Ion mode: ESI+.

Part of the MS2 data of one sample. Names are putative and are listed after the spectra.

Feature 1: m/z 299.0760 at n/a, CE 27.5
strong (>30%): 153.018 [C7H5O4+]
medium (5-30%): 143.034 [C6H7O4+]
weak (<5%): 79.019 [C5H3O+] 83.050 97.029 111.044 125.023 154.021 179.034 201.055 207.029 219.065 281.066
Feature 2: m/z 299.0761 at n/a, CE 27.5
strong (>30%): 153.018 [C7H5O4+]
medium (5-30%): 143.034 [C6H7O4+]
weak (<5%): 69.895 79.018 [C5H3O+] 83.050 107.013 111.044 [C6H7O2+] 125.023 154.021 179.034 181.012 207.029 219.066 221.044 263.055 281.065
Feature 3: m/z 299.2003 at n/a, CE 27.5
strong (>30%): 177.127 [C12H17O+] 299.200 [C20H27O2+ precursor]
medium (5-30%): 67.055 [C5H7+] 79.055 [C6H7+] 81.034 [C5H5O+] 81.070 [C6H9+] 93.070 [C7H9+] 95.049 [C6H7O+] 95.086 [C7H11+] 105.070 [C8H9+] 107.086 [C8H11+] 119.086 [C9H11+] 121.101 [C9H13+] 123.081 [C8H11O+] 133.101 [C10H13+] 135.080 [C9H11O+] 135.117 [C10H15+] 145.101 [C11H13+] 163.111 [C11H15O+] 189.127 [C13H17O+] 191.143 [C13H19O+] 281.190 [C20H25O+ loss of H2O]
Feature 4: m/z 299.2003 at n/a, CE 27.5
strong (>30%): 91.055 [C7H7+] 95.086 [C7H11+] 131.086 [C10H11+] 159.080 [C11H11O+] 273.078 299.201 [C20H27O2+ precursor]
medium (5-30%): 55.055 [C4H7+] 67.055 [C5H7+] 69.071 [C5H9+] 81.070 [C6H9+] 83.086 [C6H11+] 93.070 [C7H9+] 105.070 [C8H9+] 107.086 [C8H11+] 109.101 [C8H13+] 119.086 [C9H11+] 121.101 [C9H13+] 123.117 [C9H15+] 129.070 [C10H9+] 133.101 [C10H13+] 149.132 [C11H17+] 281.190 [C20H25O+ loss of H2O]
Feature 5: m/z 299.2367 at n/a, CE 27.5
strong (>30%): 72.081 81.070 [C6H9+] 93.070 [C7H9+] 95.086 [C7H11+] 105.070 [C8H9+] 159.117 [C12H15+] 281.226 [C21H29+ loss of H2O] 282.279 299.236 [C21H31O+ precursor]
medium (5-30%): 57.071 [C4H9+] 67.055 [C5H7+] 79.055 [C6H7+] 91.055 [C7H7+] 107.086 [C8H11+] 109.101 [C8H13+] 119.086 [C9H11+] 121.102 [C9H13+] 131.086 [C10H11+] 133.101 [C10H13+] 145.101 [C11H13+] 157.101 [C12H13+] 171.117 [C13H15+]
Feature 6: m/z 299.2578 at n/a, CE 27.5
strong (>30%): 67.055 [C5H7+] 69.071 [C5H9+] 81.071 [C6H9+] 95.086 [C7H11+] 153.018
medium (5-30%): 55.055 [C4H7+] 79.055 [C6H7+] 83.086 [C6H11+] 85.065 [C5H9O+] 91.055 [C7H7+] 93.070 [C7H9+] 105.070 [C8H9+] 107.086 [C8H11+] 109.101 [C8H13+] 119.086 [C9H11+] 121.102 [C9H13+] 123.117 [C9H15+] 133.101 [C10H13+] 145.101 [C11H13+] 147.117 [C11H15+] 239.070 299.258 [C18H35O3+ precursor]
Feature 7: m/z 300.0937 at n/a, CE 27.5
strong (>30%): 136.062 [C5H6N5+]
medium (5-30%): 120.081 [C8H10N+] 164.057 [C6H6N5O+] 168.088 [C6H10N5O+] 178.072 [C7H8N5O+] 300.094 [C10H14N5O6+ precursor]
weak (<5%): 70.066 71.013 109.051 124.087 133.051 137.046 138.091 [C8H12NO+] 150.077 151.061 [C6H7N4O+] 152.056 163.123 190.073 252.072 282.083
Feature 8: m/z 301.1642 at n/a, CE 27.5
strong (>30%): 55.055 [C4H7+] 57.034 [C3H5O+] 67.055 [C5H7+] 79.055 [C6H7+] 81.070 [C6H9+] 91.055 [C7H7+] 93.070 [C7H9+] 95.086 [C7H11+] 107.049 [C7H7O+] 107.086 [C8H11+] 111.044 [C6H7O2+] 121.101 [C9H13+] 135.117 [C10H15+] 145.101 [C11H13+] 163.111 [C11H15O+] 173.096 [C12H13O+] 191.107 [C12H15O2+] 301.165 [C15H25O6+ precursor]
medium (5-30%): 55.019 [C3H3O+] 83.050 [C5H7O+] 95.050 [C6H7O+] 117.070 [C9H9+]
Feature 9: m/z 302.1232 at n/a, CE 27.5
strong (>30%): 122.060 [C7H8NO+]
medium (5-30%): 140.071 [C7H10NO2+] 302.123 [C13H20NO7+ precursor]
weak (<5%): 53.039 67.055 69.034 85.029 94.066 110.060 123.063 124.076 134.061 147.044 152.070 201.018 229.013 247.024 257.008 273.090 275.019 285.003
Feature 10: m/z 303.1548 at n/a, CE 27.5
strong (>30%): 84.045 [C4H6NO+] 88.113 [C5H14N+] 154.123 [C9H16NO+]
medium (5-30%): 71.086 [C5H11+] 98.061 [C5H8NO+] 130.050 [C5H8NO3+] 152.034 [C7H6NO3+] 171.149 [C9H19N2O+] 198.040 199.144 [C10H19N2O2+] 257.149 [C12H21N2O4+ loss of CH2O2] 303.156 [C13H23N2O6+ precursor]
weak (<5%): 56.050 83.061 153.018 153.139 200.128 [C10H18NO3+] 217.155 239.140 257.009 275.018 285.147
Feature 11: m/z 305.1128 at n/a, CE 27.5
strong (>30%): 130.065 [C9H8N+]
medium (5-30%): 88.040 102.055 [C4H8NO2+] 148.060 [C5H10NO4+]
weak (<5%): 60.045 69.071 81.070 93.070 95.086 131.069 154.065 164.070 182.060 189.018 199.087 217.013 227.081 245.008 259.107 [C14H15N2O3+ loss of CH2O2] 273.002 277.034 287.138
Feature 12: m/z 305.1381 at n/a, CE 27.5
strong (>30%): 69.034 [C4H5O+] 136.076 164.071
medium (5-30%): 152.070 167.070 [C9H11O3+] 182.081 223.096 [C12H15O4+ loss of C5H6O] 227.106 [C15H15O2+ loss of C2H6O3] 305.138 [C17H21O5+ precursor]
weak (<5%): 95.049 124.076 145.065 175.075 189.090 205.086 207.102 212.082 245.117 255.101 259.132 263.127 287.127 [C17H19O4+ loss of H2O]
Feature 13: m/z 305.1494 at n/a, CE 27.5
strong (>30%): 136.076 [C8H10NO+] 164.071 [C9H10NO2+]
medium (5-30%): 124.076 [C7H10NO+] 152.071 [C8H10NO2+] 182.081 [C9H12NO3+]
weak (<5%): 53.039 67.055 79.055 81.071 91.055 93.070 95.050 108.081 122.060 [C7H8NO+] 126.055 133.029 140.071 153.018 170.081 [C8H12NO3+] 179.034 226.986 287.139
Feature 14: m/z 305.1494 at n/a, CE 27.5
strong (>30%): 136.076 [C8H10NO+] 164.070 [C9H10NO2+]
medium (5-30%): 124.076 [C7H10NO+] 152.071 [C8H10NO2+] 153.018 [C7H5O4+] 179.034 [C9H7O4+] 182.081 [C9H12NO3+]
weak (<5%): 67.055 81.071 91.055 [C7H7+] 93.070 94.066 95.050 108.081 122.060 [C7H8NO+] 126.055 126.092 133.028 170.081 226.986 287.139 [C16H19N2O3+ loss of H2O] 305.149 [C16H21N2O4+ precursor]
Feature 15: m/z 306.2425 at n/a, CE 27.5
strong (>30%): 95.086 [C7H11+] 109.065 [C7H9O+] 137.060 [C8H9O2+] 165.127 [C11H17O+] 289.216 [C19H29O2+ loss of NH3] 306.242 [C19H32NO2+ precursor]
medium (5-30%): 55.055 [C4H7+] 67.055 [C5H7+] 69.071 [C5H9+] 71.086 [C5H11+] 79.055 [C6H7+] 81.070 [C6H9+] 91.055 [C7H7+] 93.070 [C7H9+] 95.050 [C6H7O+] 99.081 [C6H11O+] 105.070 [C8H9+] 107.086 [C8H11+] 109.102 [C8H13+] 119.086 [C9H11+] 133.102 [C10H13+] 191.143 [C13H19O+]
Feature 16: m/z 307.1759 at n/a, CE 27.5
strong (>30%): 145.028 [C9H5O2+] 177.055 [C10H9O3+ feruloyl acylium] 307.176 [C15H23N4O3+ precursor]
medium (5-30%): 114.103 [C5H12N3+] 117.034 290.149
weak (<5%): 60.056 72.081 [C4H10N+] 89.039 97.076 115.087 131.129 [C5H15N4+] 149.060 157.108 178.057 247.144 248.128 265.155
Feature 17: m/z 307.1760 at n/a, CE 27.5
strong (>30%): 145.028 [C9H5O2+] 177.054 [C10H9O3+ feruloyl acylium] 307.176 [C15H23N4O3+ precursor]
medium (5-30%): 72.081 [C4H10N+] 114.103 [C5H12N3+] 117.034 131.129 [C5H15N4+] 149.060 290.150
weak (<5%): 60.056 89.039 97.076 115.087 130.065 135.044 157.076 157.108 158.060 178.057 247.143 248.127
Feature 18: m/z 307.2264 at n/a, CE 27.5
strong (>30%): 67.055 [C5H7+] 81.070 [C6H9+] 105.070 [C8H9+] 275.200 [C18H27O2+ loss of CH4O] 307.227 [C19H31O3+ precursor]
medium (5-30%): 55.055 [C4H7+] 69.071 [C5H9+] 70.041 79.055 [C6H7+] 91.055 [C7H7+] 93.070 [C7H9+] 95.086 [C7H11+] 107.086 [C8H11+] 109.065 [C7H9O+] 109.102 [C8H13+] 119.086 [C9H11+] 121.101 [C9H13+] 131.086 [C10H11+] 133.101 [C10H13+] 145.101 [C11H13+] 147.117 [C11H15+] 257.190 [C18H25O+ loss of CH6O2]
Feature 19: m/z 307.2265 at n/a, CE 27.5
strong (>30%): 81.070 [C6H9+] 91.055 [C7H7+] 105.070 [C8H9+] 275.200 [C18H27O2+ loss of CH4O] 307.227 [C19H31O3+ precursor]
medium (5-30%): 55.055 [C4H7+] 67.055 [C5H7+] 69.071 [C5H9+] 79.055 [C6H7+] 93.070 [C7H9+] 95.086 [C7H11+] 107.086 [C8H11+] 109.065 [C7H9O+] 109.101 [C8H13+] 119.086 [C9H11+] 121.101 [C9H13+] 123.081 [C8H11O+] 131.085 [C10H11+] 133.101 [C10H13+] 147.117 [C11H15+] 151.112 [C10H15O+] 257.190 [C18H25O+ loss of CH6O2]
Feature 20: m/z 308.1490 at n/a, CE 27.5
strong (>30%): 119.086 [C9H11+] 147.044 [C9H7O2+] 147.117 [C11H15+]
medium (5-30%): 91.055 [C7H7+] 105.070 [C8H9+] 119.049 [C8H7O+] 175.112 [C12H15O+] 308.149 [C16H22NO5+ precursor]
weak (<5%): 55.055 70.041 76.022 79.055 93.071 107.086 112.112 117.070 134.045 149.133 175.039 [C10H7O3+] 207.065 [C11H11O4+] 262.143 290.138
Feature 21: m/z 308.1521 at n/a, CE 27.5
strong (>30%): 70.041 308.152 [C16H23ClN3O+ precursor]
medium (5-30%): 125.015 [C7H6Cl+ chlorobenzyl]
weak (<5%): 59.050 151.030
Feature 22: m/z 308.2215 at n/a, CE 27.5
strong (>30%): 137.060 [C8H9O2+]
medium (5-30%): 70.041 122.036
weak (<5%): 57.071 [C4H9+] 69.070 [C5H9+] 71.086 [C5H11+] 79.055 [C6H7+] 81.070 [C6H9+] 91.055 [C7H7+] 94.042 95.086 138.063 172.169 [C10H22NO+] 184.170 [C11H22NO+] 291.231
Feature 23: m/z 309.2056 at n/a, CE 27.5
strong (>30%): 85.065 [C5H9O+] 95.050 [C6H7O+] 109.065 [C7H9O+] 113.060 [C6H9O2+] 135.080 [C9H11O+] 291.195 [C18H27O3+ loss of H2O]
medium (5-30%): 55.055 [C4H7+] 57.034 [C3H5O+] 67.055 [C5H7+] 79.055 [C6H7+] 81.071 [C6H9+] 91.055 [C7H7+] 93.070 [C7H9+] 95.086 [C7H11+] 105.070 [C8H9+] 107.086 [C8H11+] 117.070 [C9H9+] 131.085 [C10H11+] 145.101 [C11H13+] 217.159 [C15H21O+ loss of C3H8O3] 273.184 [C18H25O2+ loss of 2 H2O]
weak (<5%): 57.071 [C4H9+]
Feature 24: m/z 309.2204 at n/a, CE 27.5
strong (>30%): 67.055 [C5H7+] 79.055 [C6H7+] 81.070 [C6H9+] 91.055 [C7H7+] 93.070 [C7H9+] 95.050 [C6H7O+] 95.086 [C7H11+] 105.070 [C8H9+] 107.086 [C8H11+] 119.086 [C9H11+] 121.101 [C9H13+] 131.085 [C10H11+] 133.101 [C10H13+] 143.085 [C11H11+] 145.101 [C11H13+] 157.101 [C12H13+] 159.117 [C12H15+] 164.984 309.220 [C22H29O+ precursor]
medium (5-30%): 69.071 [C5H9+] 109.101 [C8H13+] 169.101 [C13H13+]
Feature 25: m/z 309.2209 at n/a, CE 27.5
strong (>30%): 81.071 [C6H9+] 91.055 [C7H7+] 93.070 [C7H9+] 95.050 [C6H7O+] 95.086 [C7H11+] 105.070 [C8H9+] 107.086 [C8H11+] 119.086 [C9H11+] 121.101 [C9H13+] 131.086 [C10H11+] 133.101 [C10H13+] 145.101 [C11H13+] 157.101 [C12H13+] 159.117 [C12H15+] 309.221 [C22H29O+ precursor]
medium (5-30%): 67.055 [C5H7+] 69.071 [C5H9+] 79.055 [C6H7+] 109.101 [C8H13+] 143.085 [C11H11+] 171.117 [C13H15+] 187.148 [C14H19+]

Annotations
1 (299.0760): The ion is C13H15O8+. Class: Benzene and substituted derivatives. Estimated probability 1.00.
2 (299.0761): The ion is C13H15O8+. Class: Benzene and substituted derivatives.
Ranked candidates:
  O=C(OC1COC2C(O)COC12)c1cc(O)c(O)c(O)c1 as [M+H]+ (8%)
  CC1OC(O)C(OC(=O)c2cc(O)c(O)c(O)c2)C(O)C1O as [M+H-H2O]+ (in silico) (6%)
  CC(O)C(O)C(O)C(C=O)OC(=O)c1cc(O)c(O)c(O)c1 as [M+H-H2O]+ (in silico) (6%)
  CC1OC(O)C(O)C(OC(=O)c2cc(O)c(O)c(O)c2)C1O as [M+H-H2O]+ (5%)
  not listed (75%)
3 (299.2003): The ion is C20H27O2+.
4 (299.2003): The ion is C20H27O2+. Estimated probability 1.00.
5 (299.2367): The ion is C21H31O+. Class: Steroids and steroid derivatives. Estimated probability 1.00.
Ranked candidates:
  5beta-pregnan-3,20-dione, CC(=O)C1CCC2C3CCC4CC(=O)CCC4(C)C3CCC12C as [M+H-H2O]+ (46%)
  CC(=O)C1CCC2C3C=CC4=CCCCC4(C)C3CCC12C as [M+H]+ (11%)
  not listed (43%)
6 (299.2578): The ion is C18H35O3+. Estimated probability 1.00.
7 (300.0937): Likely formula C10H13N5O6 ([M+H]+, ion C10H14N5O6+). Estimated probability 0.75.
8 (301.1642): The ion is C15H25O6+.
9 (302.1232): The ion is C13H20NO7+. Estimated probability 1.00.
10 (303.1548): Likely formula C13H22N2O6 ([M+H]+, ion C13H23N2O6+). Class: Carboxylic acids and derivatives.
11 (305.1128): Level 3: C15H16N2O5 | [M+H]+ | Indole-3-acetyl-L-glutamic acid or isomer | O=C(O)CCC(NC(=O)Cc1c[nH]c2ccccc12)C(=O)O. Compound class: Organic acids and derivatives / Carboxylic acids and derivatives.
12 (305.1381): The ion is C17H21O5+.
13 (305.1494): The ion is C16H21N2O4+. Class: Pyridines and derivatives. Estimated probability 1.00.
14 (305.1494): The ion is C16H21N2O4+. Class: Pyridines and derivatives.
15 (306.2425): Tentative composition C19H32NO2+.
16 (307.1759): Putatively Feruloyl agmatine (C15H22N4O3, [M+H]+): c1cc(C=CC(=O)NCCCCN=C(N)N)cc(OC)c1O. (Phenylpropanoids and polyketides > Cinnamic acids and derivatives)
17 (307.1760): [M+H]+ of Feruloyl agmatine (C15H22N4O3); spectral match. COc1cc(C=CC(=O)NCCCCN=C(N)N)ccc1O. (Phenylpropanoids and polyketides > Cinnamic acids and derivatives)
18 (307.2264): The ion is C19H31O3+.
Ranked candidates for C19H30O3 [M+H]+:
  CCC=CCC1C(=O)C=CC1CCCCCCCC(=O)OC (10%)
  not listed (90%)
19 (307.2265): The ion is C19H31O3+.
Ranked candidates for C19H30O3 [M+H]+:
  CCC=CCC1C(=O)C=CC1CCCCCCCC(=O)OC (10%)
  not listed (90%)
20 (308.1490): The ion is C16H22NO5+.
21 (308.1521): C16H22ClN3O, seen as [M+H]+; assigned to Tebuconazole, CC(C)(C)C(O)(CCc1ccc(Cl)cc1)Cn1cncn1. Class: Benzene and substituted derivatives. Estimated probability 1.00.
Ranked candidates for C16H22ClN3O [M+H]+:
  Tebuconazole, CC(C)(C)C(O)(CCc1ccc(Cl)cc1)Cn1cncn1 (100%)
  not listed (0%)
22 (308.2215): Putatively Dihydrocapsaicin (C18H29NO3, [M+H]+): COc1cc(CNC(=O)CCCCCCC(C)C)ccc1O Alternative with the same formula: n-vanillyldecanamide (CCCCCCCCCC(=O)NCc1ccc(O)c(OC)c1). Belongs to Benzenoids > Phenols.
23 (309.2056): The ion is C18H29O4+. Estimated probability 0.97.
Ranked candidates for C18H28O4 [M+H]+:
  9-L1-PhytoP (LMFA02030005), CCC1=C(C=CC(O)CCCCCCCC(=O)O)CCC1=O (11%)
  not listed (89%)
24 (309.2204): The ion is C22H29O+.
Ranked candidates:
  CC(C=CC=C(C)C=CC1C(C)=CC(O)CC1(C)C)=CC=CC=O as [M+H-H2O]+ (19%)
  CC(C=CC=C(C)C=CC=CC1=C(C)C=CCC1(C)C)=CC=O as [M+H]+ (11%)
  2,6,11,15-tetramethyloctadeca-2,4,6,8,10,12,14,16-octaenal, CC=CC(C)=CC=CC(C)=CC=CC=C(C)C=CC=C(C)C=O as [M+H]+ (4%)
  not listed (66%)
25 (309.2209): The ion is C22H29O+.
